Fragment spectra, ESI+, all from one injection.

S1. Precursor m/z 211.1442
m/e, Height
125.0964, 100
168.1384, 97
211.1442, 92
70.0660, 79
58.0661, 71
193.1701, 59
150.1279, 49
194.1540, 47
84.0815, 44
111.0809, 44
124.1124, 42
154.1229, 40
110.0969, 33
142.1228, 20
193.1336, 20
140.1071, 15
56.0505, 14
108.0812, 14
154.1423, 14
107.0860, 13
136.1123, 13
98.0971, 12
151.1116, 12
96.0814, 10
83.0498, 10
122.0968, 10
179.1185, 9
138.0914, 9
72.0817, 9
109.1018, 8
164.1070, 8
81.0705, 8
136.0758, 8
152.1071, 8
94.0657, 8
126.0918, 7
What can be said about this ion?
Composition C11H19N2O2+; not identified further. (p = 0.92). It comes off at 793 s. Collision energy 40.
Peak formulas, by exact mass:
- m/z 211.1442 C11H19N2O2+ precursor
- m/z 193.1336 C11H17N2O+ loss of H2O
- m/z 179.1185 C10H15N2O+ loss of CH4O
- m/z 168.1384 C10H18NO+ loss of HNCO
- m/z 164.1070 C10H14NO+ loss of CH5NO
- m/z 154.1229 C9H16NO+ loss of C2H3NO
- m/z 152.1071 C9H14NO+ loss of C2H5NO
- m/z 151.1116 C10H15O+ loss of CH4N2O
- m/z 150.1279 C10H16N+ loss of CH3NO2
- m/z 142.1228 C8H16NO+ loss of C3H3NO
- m/z 140.1071 C8H14NO+ loss of C3H5NO
- m/z 138.0914 C8H12NO+ loss of C3H7NO
- m/z 136.1123 C9H14N+ loss of C2H5NO2
- m/z 136.0758 C8H10NO+ loss of C3H9NO
- m/z 126.0918 C7H12NO+ loss of C4H7NO
- m/z 125.0964 C8H13O+ loss of C3H6N2O
- m/z 124.1124 C8H14N+ loss of C3H5NO2
- m/z 111.0809 C7H11O+ loss of C4H8N2O
- m/z 110.0969 C7H12N+ loss of C4H7NO2
- m/z 109.1018 C8H13+ loss of C3H6N2O2
- m/z 108.0812 C7H10N+ loss of C4H9NO2
- m/z 107.0860 C8H11+ loss of C3H8N2O2
- m/z 98.0971 C6H12N+ loss of C5H7NO2
- m/z 96.0814 C6H10N+ loss of C5H9NO2
- m/z 94.0657 C6H8N+ loss of C5H11NO2
- m/z 84.0815 C5H10N+ loss of C6H9NO2
- m/z 83.0498 C5H7O+ loss of C6H12N2O
- m/z 81.0705 C6H9+ loss of C5H10N2O2
- m/z 72.0817 C4H10N+ loss of C7H9NO2
- m/z 70.0660 C4H8N+ loss of C7H11NO2
- m/z 58.0661 C3H8N+ loss of C8H11NO2
- m/z 56.0505 C3H6N+ loss of C8H13NO2

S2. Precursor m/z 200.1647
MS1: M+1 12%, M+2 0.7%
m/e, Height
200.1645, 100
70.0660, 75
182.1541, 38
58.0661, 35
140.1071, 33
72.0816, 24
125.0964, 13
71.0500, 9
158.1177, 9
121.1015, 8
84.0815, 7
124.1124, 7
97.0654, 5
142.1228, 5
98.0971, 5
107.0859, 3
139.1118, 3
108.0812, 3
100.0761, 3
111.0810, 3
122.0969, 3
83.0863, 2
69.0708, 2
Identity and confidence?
Composition C11H22NO2+; not identified further. (p = 0.93). It comes off at 794 s. Collision energy 40.
Peak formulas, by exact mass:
- m/z 200.1645 C11H22NO2+ precursor
- m/z 182.1541 C11H20NO+ loss of H2O
- m/z 158.1177 C8H16NO2+ loss of C3H6
- m/z 142.1228 C8H16NO+ loss of C3H6O
- m/z 140.1071 C8H14NO+ loss of C3H8O
- m/z 139.1118 C9H15O+ loss of C2H7NO
- m/z 125.0964 C8H13O+ loss of C3H9NO
- m/z 124.1124 C8H14N+ loss of C3H8O2
- m/z 121.1015 C9H13+ loss of C2H9NO2
- m/z 107.0859 C8H11+ loss of C3H11NO2
- m/z 98.0971 C6H12N+ loss of C5H10O2
- m/z 97.0654 C6H9O+ loss of C5H13NO
- m/z 84.0815 C5H10N+ loss of C6H12O2
- m/z 72.0816 C4H10N+ loss of C7H12O2
- m/z 71.0500 C4H7O+ loss of C7H15NO
- m/z 70.0660 C4H8N+ loss of C7H14O2
- m/z 58.0661 C3H8N+ loss of C8H14O2

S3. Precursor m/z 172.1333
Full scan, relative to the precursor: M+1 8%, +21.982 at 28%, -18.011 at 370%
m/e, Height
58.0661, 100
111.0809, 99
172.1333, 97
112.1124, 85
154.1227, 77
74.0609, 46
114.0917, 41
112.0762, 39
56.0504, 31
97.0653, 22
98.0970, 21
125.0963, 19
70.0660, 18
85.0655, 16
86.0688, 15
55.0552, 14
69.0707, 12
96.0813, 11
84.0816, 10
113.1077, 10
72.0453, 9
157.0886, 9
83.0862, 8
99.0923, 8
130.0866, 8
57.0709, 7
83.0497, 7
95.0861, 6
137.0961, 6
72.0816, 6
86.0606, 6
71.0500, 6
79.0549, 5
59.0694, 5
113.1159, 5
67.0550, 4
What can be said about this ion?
Composition C9H18NO2+; not identified further. (p = 0.96). It comes off at 793 s. Collision energy 40.
Peak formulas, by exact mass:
- m/z 172.1333 C9H18NO2+ precursor
- m/z 154.1227 C9H16NO+ loss of H2O
- m/z 137.0961 C9H13O+ loss of H2O + NH3
- m/z 130.0866 C6H12NO2+ loss of C3H6
- m/z 125.0963 C8H13O+ loss of CH5NO
- m/z 114.0917 C6H12NO+ loss of C3H6O
- m/z 112.1124 C7H14N+ loss of C2H4O2
- m/z 112.0762 C6H10NO+ loss of C3H8O
- m/z 111.0809 C7H11O+ loss of C2H7NO
- m/z 98.0970 C6H12N+ loss of C3H6O2
- m/z 97.0653 C6H9O+ loss of C3H9NO
- m/z 96.0813 C6H10N+ loss of C3H8O2
- m/z 95.0861 C7H11+ loss of C2H7NO2
- m/z 86.0606 C4H8NO+ loss of C5H10O
- m/z 85.0655 C5H9O+ loss of C4H9NO
- m/z 84.0816 C5H10N+ loss of C4H8O2
- m/z 83.0862 C6H11+ loss of C3H7NO2
- m/z 83.0497 C5H7O+ loss of C4H11NO
- m/z 79.0549 C6H7+ loss of C3H11NO2
- m/z 74.0609 C3H8NO+ loss of C6H10O
- m/z 72.0816 C4H10N+ loss of C5H8O2
- m/z 72.0453 C3H6NO+ loss of C6H12O
- m/z 71.0500 C4H7O+ loss of C5H11NO
- m/z 70.0660 C4H8N+ loss of C5H10O2
- m/z 69.0707 C5H9+ loss of C4H9NO2
- m/z 67.0550 C5H7+ loss of C4H11NO2
- m/z 58.0661 C3H8N+ loss of C6H10O2
- m/z 57.0709 C4H9+ loss of C5H9NO2
- m/z 56.0504 C3H6N+ loss of C6H12O2
- m/z 55.0552 C4H7+ loss of C5H11NO2

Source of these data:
Source: Mus musculus
Instrument: Thermo Q Exactive Plus Orbitrap
Time: 8 weeks post-surgery
Genotype: Fgf21 floxed control (wild type)
Material: heart
Method: positive ion mode, reversed phase C18
Treatment: transverse aortic constriction
This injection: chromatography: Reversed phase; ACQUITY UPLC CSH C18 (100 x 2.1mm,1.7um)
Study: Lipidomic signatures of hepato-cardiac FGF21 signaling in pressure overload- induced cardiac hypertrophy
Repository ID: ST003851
